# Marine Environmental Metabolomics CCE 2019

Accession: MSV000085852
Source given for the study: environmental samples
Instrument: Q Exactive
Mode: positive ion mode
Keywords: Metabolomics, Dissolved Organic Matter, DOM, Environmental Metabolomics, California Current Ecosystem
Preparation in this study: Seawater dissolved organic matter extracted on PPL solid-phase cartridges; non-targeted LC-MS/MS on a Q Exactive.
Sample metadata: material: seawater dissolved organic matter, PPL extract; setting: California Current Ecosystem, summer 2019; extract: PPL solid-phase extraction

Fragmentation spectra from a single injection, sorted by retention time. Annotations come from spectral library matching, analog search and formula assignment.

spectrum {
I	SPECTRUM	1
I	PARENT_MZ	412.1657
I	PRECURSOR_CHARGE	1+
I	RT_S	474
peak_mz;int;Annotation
91.0547;5;C7H7+ benzyl/tropylium
107.0495;53;C7H7O+ hydroxybenzyl
200.0818;21;C11H10N3O+
261.1022;10;C17H13N2O+
278.1287;94;C17H16N3O+
288.1130;12;
394.1548;3;C25H20N3O2+ loss of H2O
412.1655;100;C25H22N3O3+ precursor
}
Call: Putatively Coelenteramide (C25H21N3O3, [M+H]+): O=C(Cc1ccc(O)cc1)Nc1ncc(-c2ccc(O)cc2)nc1Cc1ccccc1

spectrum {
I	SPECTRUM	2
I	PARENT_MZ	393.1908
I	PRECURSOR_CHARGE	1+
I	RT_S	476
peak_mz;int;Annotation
81.0706;46;C6H9+
95.0860;33;C7H11+
107.0859;33;C8H11+
119.0858;32;C9H11+
133.1012;35;
165.0552;53;C9H9O3+
255.1380;35;C17H19O2+
269.1537;35;C18H21O2+
283.1331;32;C18H19O3+
315.1589;49;
329.1746;35;C20H25O4+ loss of CH2O2 + H2O
347.1852;100;C20H27O5+ loss of CH2O2
375.1801;55;C21H27O6+ loss of H2O
393.1901;62;C21H29O7+ precursor
}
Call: Ion C21H29O7+, likely [M+H]+ of C21H28O7; structure open. (p = 0.75)

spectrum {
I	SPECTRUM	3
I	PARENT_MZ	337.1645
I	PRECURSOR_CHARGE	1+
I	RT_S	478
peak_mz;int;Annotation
97.0289;28;C5H5O2+
133.1012;6;
151.0754;36;C9H11O2+
161.0961;6;C11H13O+
175.1117;9;C12H15O+
178.0862;6;
189.1273;13;C13H17O+
207.1380;18;C13H19O2+
217.1223;8;C14H17O2+
235.1328;100;C14H19O3+
305.1744;10;
319.1535;6;
319.1901;7;
337.1657;6;C18H25O6+ precursor
}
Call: Ion formula C18H25O6+; adduct and structure open. (p = 0.98)

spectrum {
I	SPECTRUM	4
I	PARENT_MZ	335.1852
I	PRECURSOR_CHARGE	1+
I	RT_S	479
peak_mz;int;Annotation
81.0705;25;C6H9+
97.0289;55;C5H5O2+
107.0859;25;C8H11+
159.1167;25;C12H15+
205.1226;29;C13H17O2+
229.1228;27;C15H17O2+
233.1172;100;C14H17O3+
257.1536;27;C17H21O2+ loss of C2H6O3
261.1472;29;
271.1691;27;C18H23O2+ loss of CH2O2 + H2O
275.1280;26;C16H19O4+ loss of C3H8O
289.1795;28;
317.1749;46;C19H25O4+ loss of H2O
335.1852;93;C19H27O5+ precursor
}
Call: Ion formula C19H27O5+; adduct and structure open. (p = 1.00)

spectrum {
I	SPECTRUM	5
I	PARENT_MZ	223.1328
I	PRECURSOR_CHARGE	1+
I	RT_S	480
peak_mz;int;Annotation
85.0290;18;C4H5O2+
107.0859;29;C8H11+
121.1014;41;C9H13+
135.0806;16;C9H11O+ loss of C4H8O2
135.1170;51;C10H15+ loss of C3H4O3
137.0962;16;C9H13O+ loss of C4H6O2
145.1012;35;
149.0961;48;C10H13O+ loss of C3H6O2
163.1117;100;C11H15O+ loss of C2H4O2
165.0911;56;C10H13O2+ loss of C3H6O
177.1275;17;C12H17O+ loss of CH2O2
191.1067;50;C12H15O2+ loss of CH4O
205.1224;27;C13H17O2+ loss of H2O
223.1324;82;C13H19O3+ precursor
}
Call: Ion formula C13H19O3+; adduct and structure open. (p = 1.00)

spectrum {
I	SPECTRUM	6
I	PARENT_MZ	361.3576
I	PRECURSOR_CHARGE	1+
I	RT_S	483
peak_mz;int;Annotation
79.0549;7;C6H7+
81.0705;73;C6H9+
84.0814;9;C5H10N+
93.0704;7;C7H9+
95.0861;22;C7H11+
107.0859;7;C8H11+
109.1016;6;C8H13+
121.1014;9;C9H13+
137.1326;11;C10H17+
140.1435;28;C9H18N+
157.1700;17;C9H21N2+
290.2843;13;C20H36N+ loss of C4H9N
344.3311;7;C24H42N+ loss of NH3
361.3578;100;C24H45N2+ precursor
}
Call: Ion formula C24H45N2+; adduct and structure open. (p = 1.00)

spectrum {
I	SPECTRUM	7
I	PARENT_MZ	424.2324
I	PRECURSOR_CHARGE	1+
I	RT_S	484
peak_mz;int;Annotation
81.0705;58;C6H9+
107.0859;51;C8H11+
329.1392;62;C19H21O5+ loss of C3H13NO2
329.1766;58;C20H25O4+ loss of C2H9NO3
343.1918;69;C21H27O4+ loss of CH7NO3
347.1518;47;
357.1704;53;C21H25O5+ loss of CH9NO2
371.1862;51;C22H27O5+ loss of 2 H2O + NH3
375.1386;61;
375.1840;64;
389.1586;69;
389.1976;100;C22H29O6+ loss of H2O + NH3
407.1690;60;
407.2151;81;
}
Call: Ion C22H34NO7+, likely [M+NH4]+ of C22H30O7; structure open. (p = 0.94)

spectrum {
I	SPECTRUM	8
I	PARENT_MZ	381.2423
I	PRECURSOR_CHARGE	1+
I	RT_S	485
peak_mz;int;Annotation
95.0496;19;C6H7O+
105.0703;11;C8H9+
119.0858;10;C9H11+
131.0856;10;C10H11+
133.1012;11;
145.1012;15;
147.0804;11;C10H11O+
151.0754;12;C9H11O2+
157.1011;9;C12H13+
161.0961;15;C11H13O+
165.0911;8;C10H13O2+
173.0961;27;C12H13O+
201.1274;9;C14H17O+
381.2422;100;C25H33O3+ precursor
}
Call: Ion formula C25H33O3+; adduct and structure open. (p = 0.96)

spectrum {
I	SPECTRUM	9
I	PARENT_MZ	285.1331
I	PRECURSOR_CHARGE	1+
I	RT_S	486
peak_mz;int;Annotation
81.0705;64;C6H9+
93.0705;24;C7H9+
95.0860;36;C7H11+
105.0703;40;C8H9+
107.0859;32;C8H11+
119.0857;37;C9H11+
165.0916;25;C10H13O2+
175.0755;24;C11H11O2+
179.0705;100;C10H11O3+
193.0858;45;C11H13O3+ loss of C3H8O3
207.1010;26;
221.0806;40;C12H13O4+ loss of C2H8O2
225.1122;87;C12H17O4+ loss of C2H4O2
253.1070;90;C13H17O5+ loss of CH4O
}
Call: Ion C14H21O6+, likely [M+H]+ of C14H20O6; structure open. (p = 0.94)

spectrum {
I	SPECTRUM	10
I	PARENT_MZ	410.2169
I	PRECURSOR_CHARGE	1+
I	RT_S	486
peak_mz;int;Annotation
81.0705;39;C6H9+
133.1014;37;
255.1384;39;
269.1537;43;C18H21O2+
297.1487;43;C19H21O3+
315.1593;78;C19H23O4+ loss of C2H9NO3
329.1746;56;
333.1696;52;C19H25O5+ loss of C2H7NO2
343.1540;46;C20H23O5+ loss of CH9NO2
347.1859;52;C20H27O5+ loss of CH5NO2
357.1692;41;
361.1648;61;C20H25O6+ loss of CH7NO
375.1804;100;C21H27O6+ loss of H2O + NH3
393.1930;81;C21H29O7+ loss of NH3
}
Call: Ion formula C21H32NO7+; adduct and structure open. (p = 1.00)

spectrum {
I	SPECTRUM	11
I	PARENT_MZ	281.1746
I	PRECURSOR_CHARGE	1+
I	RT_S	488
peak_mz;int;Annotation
81.0705;30;C6H9+
115.0757;64;C6H11O2+
119.0860;25;C9H11+
133.1013;27;
143.0704;56;C7H11O3+
151.0755;100;C9H11O2+
161.0962;28;C11H13O+
189.1274;75;C13H17O+ loss of C3H8O3
193.0861;42;C11H13O3+ loss of C5H12O
203.1433;39;C14H19O+ loss of C2H6O3
225.1119;36;C12H17O4+ loss of C4H8
231.1378;27;C15H19O2+ loss of CH6O2
263.1642;74;C16H23O3+ loss of H2O
281.1751;70;C16H25O4+ precursor
}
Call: Ion C16H25O4+; neutral C16H24O4, RDBE 5; structure open.

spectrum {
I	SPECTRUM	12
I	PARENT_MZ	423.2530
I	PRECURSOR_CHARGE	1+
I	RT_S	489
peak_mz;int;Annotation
81.0705;13;C6H9+
93.0705;15;C7H9+
105.0704;13;C8H9+
107.0860;11;C8H11+
119.0859;13;C9H11+
143.0857;12;C11H11+
145.1013;19;
151.0752;13;C9H11O2+
157.1012;17;C12H13+
159.1169;11;C12H15+
165.0910;14;C10H13O2+
169.1012;12;C13H13+
197.1326;14;C15H17+
423.2533;100;C27H35O4+ precursor
}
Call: Ion formula C27H35O4+; adduct and structure open. (p = 0.97)

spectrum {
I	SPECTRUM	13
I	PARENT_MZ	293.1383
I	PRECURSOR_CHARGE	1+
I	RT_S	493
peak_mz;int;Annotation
81.0705;45;C6H9+
133.0650;45;C9H9O+
159.0805;45;C11H11O+
159.1168;47;C12H15+
161.0598;64;C10H9O2+
173.0962;67;C12H13O+
187.1116;47;C13H15O+
201.0911;49;C13H13O2+ loss of C3H8O3
215.1071;61;C14H15O2+ loss of C2H6O3
233.1171;76;C14H17O3+ loss of C2H4O2
243.1015;59;C15H15O3+ loss of CH6O2
275.1283;64;C16H19O4+ loss of H2O
275.1645;46;
293.1385;100;C16H21O5+ precursor
}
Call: Ion formula C16H21O5+; adduct and structure open. (p = 1.00)

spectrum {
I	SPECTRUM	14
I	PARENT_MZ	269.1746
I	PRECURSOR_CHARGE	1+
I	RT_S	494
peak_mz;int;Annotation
81.0705;11;C6H9+
93.0704;9;C7H9+
95.0860;10;C7H11+
107.0859;15;C8H11+
121.1014;12;C9H13+
145.1012;10;
149.0962;11;C10H13O+
165.1275;13;C11H17O+
173.1327;9;C13H17+ loss of C2H8O4
177.0912;12;
191.1427;14;C13H19O+ loss of C2H6O3
209.1178;13;C12H17O3+ loss of C3H8O
209.1535;100;C13H21O2+ loss of C2H4O2
251.1640;44;C15H23O3+ loss of H2O
}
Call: Ion C15H25O4+, likely [M+H]+ of C15H24O4; structure open. (p = 0.90)

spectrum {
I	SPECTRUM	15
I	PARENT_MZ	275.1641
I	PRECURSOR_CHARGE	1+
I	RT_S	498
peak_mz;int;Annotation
95.0496;5;C6H7O+
107.0859;4;
119.0859;6;C9H11+
133.1012;4;
137.0598;5;C8H9O2+
145.1012;7;
159.0806;10;C11H11O+
173.0962;5;C12H13O+
187.1483;4;
197.1326;11;C15H17+ loss of C2H6O3
215.1077;5;C14H15O2+ loss of C3H8O
215.1431;100;C15H19O+ loss of C2H4O2
257.1530;5;
275.1641;18;C17H23O3+ precursor
}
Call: Ion formula C17H23O3+; adduct and structure open. (p = 1.00)

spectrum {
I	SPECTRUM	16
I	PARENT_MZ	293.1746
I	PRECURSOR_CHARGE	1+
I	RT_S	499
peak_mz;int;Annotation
81.0705;21;C6H9+
84.0814;17;
95.0860;16;C7H11+
111.0444;15;C6H7O2+
121.1016;16;C9H13+
145.1012;20;
149.0961;100;C10H13O+
155.1065;15;C9H15O2+
173.0962;24;C12H13O+
187.1120;16;C13H15O+
215.1429;31;C15H19O+ loss of C2H6O3
233.1169;16;
275.1645;17;C17H23O3+ loss of H2O
293.1753;23;C17H25O4+ precursor
}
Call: Level 4: C17H24O4 | [M+H]+.

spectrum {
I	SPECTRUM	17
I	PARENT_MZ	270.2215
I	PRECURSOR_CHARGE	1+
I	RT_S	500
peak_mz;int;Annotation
81.0705;7;C6H9+
84.0814;12;C5H10N+
91.0548;6;C7H7+
93.0704;11;C7H9+
95.0735;4;
95.0861;5;C7H11+
105.0703;7;C8H9+
119.0858;5;C9H11+
123.1044;9;
124.1122;6;C8H14N+
131.0857;5;C10H11+
136.1122;100;C9H14N+
145.1012;5;
270.2216;70;C19H28N+ precursor
}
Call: Ion formula C19H28N+; adduct and structure open. (p = 0.98)

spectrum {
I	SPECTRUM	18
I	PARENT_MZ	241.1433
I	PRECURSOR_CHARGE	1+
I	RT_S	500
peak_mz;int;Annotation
93.0703;29;C7H9+
107.0860;52;C8H11+
119.0858;29;C9H11+
121.1014;100;C9H13+
125.0962;37;C8H13O+
135.1169;96;C10H15+
145.1014;31;
163.1118;70;C11H15O+ loss of C2H6O3
167.0704;26;C9H11O3+ loss of C4H10O
181.0864;47;C10H13O3+ loss of C3H8O
181.1218;42;
205.1220;57;C13H17O2+ loss of 2 H2O
223.1334;46;C13H19O3+ loss of H2O
241.1440;46;C13H21O4+ precursor
}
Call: Ion C13H21O4+, likely [M+H]+ of C13H20O4; structure open. (p = 0.93)

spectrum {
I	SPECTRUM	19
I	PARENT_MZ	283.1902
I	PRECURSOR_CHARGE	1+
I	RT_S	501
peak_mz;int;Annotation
81.0705;67;C6H9+
82.0739;27;
95.0860;28;C7H11+
105.0703;33;C8H9+
119.0858;25;C9H11+
121.1014;97;C9H13+
133.1013;31;
145.1014;28;
147.1169;100;C11H15+
173.1326;49;C13H17+
205.1587;44;C14H21O+ loss of C2H6O3
212.2202;31;
219.1380;93;C14H19O2+ loss of C2H8O2
223.1691;68;C14H23O2+ loss of C2H4O2
}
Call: Ion C16H27O4+, likely [M+H]+ of C16H26O4; structure open. (p = 0.90)

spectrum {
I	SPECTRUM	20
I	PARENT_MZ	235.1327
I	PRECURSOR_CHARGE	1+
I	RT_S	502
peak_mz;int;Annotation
105.0702;11;C8H9+
119.0859;12;C9H11+
133.1013;21;
147.0805;18;C10H11O+ loss of C4H8O2
147.1168;11;C11H15+ loss of C3H4O3
157.1014;10;C12H13+ loss of C2H6O3
161.0961;44;C11H13O+ loss of C3H6O2
175.0756;11;C11H11O2+ loss of C3H8O
175.1118;28;C12H15O+ loss of C2H4O2
189.1274;9;C13H17O+ loss of CH2O2
193.1224;17;C12H17O2+ loss of C2H2O
203.1067;34;C13H15O2+ loss of CH4O
217.1223;12;C14H17O2+ loss of H2O
235.1324;100;C14H19O3+ precursor
}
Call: Ion formula C14H19O3+; adduct and structure open. (p = 1.00)

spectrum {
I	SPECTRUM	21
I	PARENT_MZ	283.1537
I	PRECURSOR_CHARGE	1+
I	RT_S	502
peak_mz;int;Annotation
75.0924;40;
81.0705;100;C6H9+
82.0738;43;
95.0860;41;C7H11+
105.0703;30;C8H9+
112.1124;41;
121.1014;58;C9H13+
129.1387;28;
133.1012;26;
147.1169;46;C11H15+
173.1326;38;C13H17+
212.2202;45;
219.1378;67;C14H19O2+ loss of CH2O2 + H2O
223.1683;32;
}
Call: Ion C15H23O5+, likely [M+H]+ of C15H22O5; structure open. (p = 0.95)

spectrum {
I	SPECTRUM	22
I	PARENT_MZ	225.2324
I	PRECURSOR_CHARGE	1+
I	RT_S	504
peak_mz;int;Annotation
84.0813;16;C5H10N+
86.0970;8;C5H12N+
109.1015;17;C8H13+
138.1277;16;C9H16N+ loss of C5H13N
140.1434;29;C9H18N+ loss of C5H11N
142.9895;4;
151.0754;4;
154.1590;79;C10H20N+ loss of C4H9N
157.1699;9;C9H21N2+ loss of C5H8
165.0910;18;
193.1225;5;
207.1381;9;
208.2059;15;C14H26N+ loss of NH3
225.2325;100;C14H29N2+ precursor
}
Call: Ion C14H29N2+, likely [M+H]+ of C14H28N2; structure open. (p = 0.91)

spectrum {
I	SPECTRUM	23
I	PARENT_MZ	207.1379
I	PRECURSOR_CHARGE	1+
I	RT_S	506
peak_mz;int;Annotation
81.0704;5;C6H9+
85.0290;17;C4H5O2+
105.0703;5;C8H9+
109.1015;9;C8H13+ loss of C5H6O2
119.0858;6;C9H11+ loss of C4H8O2
123.1170;13;C9H15+ loss of C4H4O2
133.1012;4;
147.0806;6;C10H11O+ loss of C3H8O
147.1168;5;C11H15+ loss of C2H4O2
149.0961;5;C10H13O+ loss of C3H6O
161.0960;4;C11H13O+ loss of C2H6O
189.0912;4;
189.1272;6;C13H17O+ loss of H2O
207.1380;100;C13H19O2+ precursor
}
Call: Ion formula C13H19O2+; adduct and structure open. (p = 0.99)

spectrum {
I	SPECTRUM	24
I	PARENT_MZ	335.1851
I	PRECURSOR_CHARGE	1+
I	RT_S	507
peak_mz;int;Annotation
81.0705;27;C6H9+
95.0861;26;C7H11+
119.0857;29;C9H11+
145.1012;27;
157.1012;26;C12H13+
187.1117;27;C13H15O+
215.1070;29;C14H15O2+
257.1534;30;
271.1697;31;C18H23O2+ loss of CH2O2 + H2O
275.1279;25;C16H19O4+ loss of C3H8O
289.1799;25;C18H25O3+ loss of CH2O2
303.1596;53;C18H23O4+ loss of CH4O
317.1751;47;C19H25O4+ loss of H2O
335.1855;100;C19H27O5+ precursor
}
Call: Ion formula C19H27O5+; adduct and structure open. (p = 1.00)

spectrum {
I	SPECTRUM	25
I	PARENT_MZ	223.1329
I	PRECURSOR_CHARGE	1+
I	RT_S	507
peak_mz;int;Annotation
93.0704;6;C7H9+
105.0703;4;C8H9+
107.0859;13;C8H11+
119.0859;6;C9H11+
121.0650;5;C8H9O+
121.1014;17;C9H13+
135.0807;6;C9H11O+ loss of C4H8O2
135.1170;58;C10H15+ loss of C3H4O3
145.1012;20;
149.0962;6;
163.1118;89;C11H15O+ loss of C2H4O2
177.1274;4;C12H17O+ loss of CH2O2
191.1067;100;C12H15O2+ loss of CH4O
223.1320;13;C13H19O3+ precursor
}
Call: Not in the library, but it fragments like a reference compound (CCC1CC2C(=O)CCC2C(C(=O)N=C(C(=O)O)C(C)CC)C1) offset by -99.0684 = -C5H9NO. 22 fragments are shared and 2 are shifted. Formula C13H18O3, [M+H]+. Most simply a valine-size residue removed, position undetermined. The link is tentative.

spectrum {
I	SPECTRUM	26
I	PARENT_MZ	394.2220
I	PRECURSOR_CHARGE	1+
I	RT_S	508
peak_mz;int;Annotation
81.0704;31;C6H9+
215.1068;30;C14H15O2+
271.1703;30;C18H23O2+
281.1542;29;C19H21O2+
299.1649;47;C19H23O3+ loss of C2H9NO3
313.1803;43;C20H25O3+ loss of CH7NO3
317.1752;31;C19H25O4+ loss of C2H7NO2
327.1600;39;C20H23O4+ loss of CH9NO2
331.1909;48;C20H27O4+ loss of CH5NO2
341.1751;41;C21H25O4+ loss of 2 H2O + NH3
345.1706;65;C20H25O5+ loss of CH7NO
359.1859;100;C21H27O5+ loss of H2O + NH3
377.1580;32;
377.1968;82;C21H29O6+ loss of NH3
}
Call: Ion C21H32NO6+, likely [M+NH4]+ of C21H28O6; structure open. (p = 0.97)

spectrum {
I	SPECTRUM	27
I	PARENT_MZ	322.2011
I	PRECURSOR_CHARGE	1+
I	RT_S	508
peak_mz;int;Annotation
81.0705;7;C6H9+
83.0497;5;
95.0860;4;
105.0703;4;C8H9+
119.0858;10;C9H11+
173.0959;5;
187.1118;9;C13H15O+
227.1428;8;C16H19O+ loss of C2H9NO3
241.1586;7;C17H21O+ loss of CH7NO3
259.1691;4;C17H23O2+ loss of CH5NO2
269.1542;7;C18H21O2+ loss of 2 H2O + NH3
287.1641;100;C18H23O3+ loss of H2O + NH3
305.1746;28;C18H25O4+ loss of NH3
322.2031;11;C18H28NO4+ precursor
}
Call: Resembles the [M+NH4]+ spectrum of Psilostachyin B (C=C1C(=O)OC2C1CCC(C)=C1CCC(=O)OC12C, m/z 280.1543); the precursor differs by +C3H6. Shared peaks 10, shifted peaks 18. Ion C18H28NO4+, neutral C18H24O4. The formula is firmer than the structure.

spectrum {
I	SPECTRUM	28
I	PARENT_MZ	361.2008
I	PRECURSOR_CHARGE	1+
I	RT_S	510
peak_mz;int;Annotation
81.0705;4;
99.0444;8;C5H7O2+
127.0391;100;C6H7O3+
149.0596;6;C9H9O2+
159.1168;8;C12H15+
203.1068;4;C13H15O2+
227.1068;5;C15H15O2+
255.1014;5;
269.1534;16;
273.1120;12;C16H17O4+ loss of C5H12O
311.1636;7;
329.1744;21;
343.1904;4;C21H27O4+ loss of H2O
361.2009;59;C21H29O5+ precursor
}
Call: Ion formula C21H29O5+; adduct and structure open. (p = 0.98)

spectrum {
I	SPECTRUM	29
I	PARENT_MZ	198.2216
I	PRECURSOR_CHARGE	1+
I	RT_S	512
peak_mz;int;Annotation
83.0861;15;C6H11+
84.0815;2;C5H10N+
95.0862;2;C7H11+
97.1017;11;C7H13+
107.0859;1;
111.1172;2;C8H15+ loss of C5H13N
124.0760;1;
133.1012;1;
134.1046;1;
135.1169;2;
136.1200;1;
147.1169;1;
180.1109;2;
198.2217;100;C13H28N+ precursor
}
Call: Ion formula C13H28N+; adduct and structure open. (p = 0.99).
Ranked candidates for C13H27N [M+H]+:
- tridec-12-en-1-amine, C=CCCCCCCCCCCCN, p=14%
- other, p=86%

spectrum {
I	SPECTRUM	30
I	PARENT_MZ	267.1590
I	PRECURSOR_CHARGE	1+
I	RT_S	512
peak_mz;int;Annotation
105.0703;5;C8H9+
119.0858;7;C9H11+
147.1168;7;C11H15+
161.1326;7;C12H17+
165.0910;5;C10H13O2+
165.1275;9;C11H17O+
175.1120;7;C12H15O+ loss of C3H8O3
183.1017;15;C10H15O3+ loss of C5H8O
189.1275;32;C13H17O+ loss of C2H6O3
207.1380;100;C13H19O2+ loss of C2H4O2
217.1225;5;C14H17O2+ loss of CH6O2
235.1327;14;C14H19O3+ loss of CH4O
249.1484;8;C15H21O3+ loss of H2O
267.1577;6;C15H23O4+ precursor
}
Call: Ion formula C15H23O4+; adduct and structure open. (p = 1.00)

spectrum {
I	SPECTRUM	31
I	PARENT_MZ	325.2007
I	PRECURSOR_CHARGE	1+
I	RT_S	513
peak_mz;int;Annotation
81.0705;6;C6H9+
113.0965;100;C7H13O+
139.0392;6;C7H7O3+
141.0911;76;C8H13O2+
151.0390;9;C8H7O3+
153.0547;11;C8H9O3+
177.0911;6;C11H13O2+
191.1069;11;C12H15O2+
193.1220;6;C12H17O2+
195.1015;7;C11H15O3+
219.1019;8;
237.1121;53;C13H17O4+ loss of C5H12O
265.1797;11;C16H25O3+ loss of C2H4O2
325.2042;7;C18H29O5+ precursor
}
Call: Ion formula C18H29O5+; adduct and structure open. (p = 0.91)

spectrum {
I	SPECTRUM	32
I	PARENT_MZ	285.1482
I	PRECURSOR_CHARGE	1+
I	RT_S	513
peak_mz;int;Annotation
81.0705;19;C6H9+
95.0860;16;C7H11+
97.0290;48;C5H5O2+
119.0856;17;C9H11+
133.1015;19;
157.1010;17;C12H13+
183.1168;19;C14H15+
207.1379;17;
225.1280;69;C16H17O+ loss of C2H4O2
229.0869;18;C14H13O3+ loss of C4H8
239.1435;19;C17H19O+ loss of CH2O2
243.1384;16;C16H19O2+ loss of C2H2O
267.1382;29;C18H19O2+ loss of H2O
285.1488;100;C18H21O3+ precursor
}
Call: Ion formula C18H21O3+; adduct and structure open. (p = 0.99)

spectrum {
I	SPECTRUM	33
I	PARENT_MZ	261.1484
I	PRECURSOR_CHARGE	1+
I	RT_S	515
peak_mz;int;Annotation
81.0705;13;C6H9+
84.0814;7;
95.0860;6;C7H11+
119.0859;4;C9H11+
145.1013;6;
159.1168;7;C12H15+
161.0961;7;C11H13O+
173.0962;5;C12H13O+ loss of C4H8O2
173.1325;5;C13H17+ loss of C3H4O3
183.1170;5;C14H15+ loss of C2H6O3
187.1118;51;C13H15O+ loss of C3H6O2
201.1275;17;C14H17O+ loss of C2H4O2
243.1383;5;C16H19O2+ loss of H2O
261.1486;100;C16H21O3+ precursor
}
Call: Precursor ion composition C16H21O3+; no structure assigned.
